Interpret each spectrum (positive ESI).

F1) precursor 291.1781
Intense (> 40 %): 157.0836 [C6H14NaO3+]
Moderate (10–40 %): 158.0871
Faint (≤ 10 %): 278.1449 249.0910 245.0196 236.0886 216.0480 199.0861 191.0737 179.0645 169.0479 165.0538 158.1193 139.0408
-> Composition C12H28NaO6+; not identified further. This ion alone may not settle the call. (p = 0.97). Elutes at 118 s.

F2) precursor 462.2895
Intense (> 40 %): 445.2638 [C19H41O11+]
Moderate (10–40 %): 462.2928 [C19H44NO11+ (precursor)] 446.2663 133.0885
Faint (≤ 10 %): 447.2695 295.1720 283.1802 251.1499 195.1178 189.1139 177.1104 145.0842 [C7H13O3+] 131.0696 101.0608 [C5H9O2+]
-> C19H44NO11+; most likely C19H40O11 as [M+NH4]+. No structure assigned. (p = 0.96). Elutes at 150 s.
Ranked candidates for C19H40O11 [M+NH4]+: 0.06 OCCOCCOCCOCCOCCOCC(O)COCCOCCOCCO (in silico); 0.04 OCCOCCOCCOCCOCC(O)COCCOCCOCCOCCO (in silico); 0.90 none of these

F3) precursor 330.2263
Intense (> 40 %): 330.2270 [C17H32NO5+ (precursor)] 148.0605 [C5H10NO4+] 130.0499 [C5H8NO3+]
Moderate (10–40 %): 102.0545 [C4H8NO2+]
Faint (≤ 10 %): 312.2189 [C17H30NO4+] 183.1726 [C12H23O+] 149.0641 131.0548 109.1030 [C8H13+] 84.0434 [C4H6NO+]
-> Level 2: glutamate dodecanoic acid | C17H31NO5 | [M+H]+ | C(=O)(CCCCCCCCCCC)NC(CCC(=O)O)C(=O)O The spectrum does not place double bonds or branches. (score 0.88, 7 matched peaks). Elutes at 313 s.

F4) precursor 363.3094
Intense (> 40 %): 363.3109 [C20H43O5+ (precursor)] 195.1226 [C8H19O5+]
Moderate (10–40 %): 177.1113 133.0850 89.0598
Faint (≤ 10 %): 340.2106 320.2891 257.2472 [C16H33O2+] 196.1220 169.1934 [C12H25+] 167.1751 151.1022 108.0749 97.0951
-> Formula C20H42O5, ion [M+H]+. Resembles 3,6,9,12-Tetraoxatetracosan-1-ol (CCCCCCCCCCCCOCCOCCOCCOCCO) but not peak for peak; possibly an isomer. The spectrum does not place double bonds or branches. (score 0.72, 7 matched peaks). Elutes at 401 s.

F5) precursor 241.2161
Intense (> 40 %): 223.2070 [C15H27O+] 205.1929 [C15H25+]
Moderate (10–40 %): 241.2173 [C15H29O2+ (precursor)] 224.2133 220.1201 206.1988 205.1290 171.1335 153.1275 [C10H17O+] 139.1103 [C9H15O+] 125.0981 [C8H13O+] 121.0996 [C9H13+] 101.0591 [C5H9O2+] 97.0996 [C7H13+]
-> Composition C15H29O2+; not identified further. (p = 1.00). Elutes at 412 s.

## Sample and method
Organism or sample type: Homo sapiens
MS platform: maXis
Clinical group: healthy
Method: C18 reverse phase, ESI positive, maXis
Material: facial skin swab
Extract: ethanol-water 1:1
Study: Shiseido skin samples
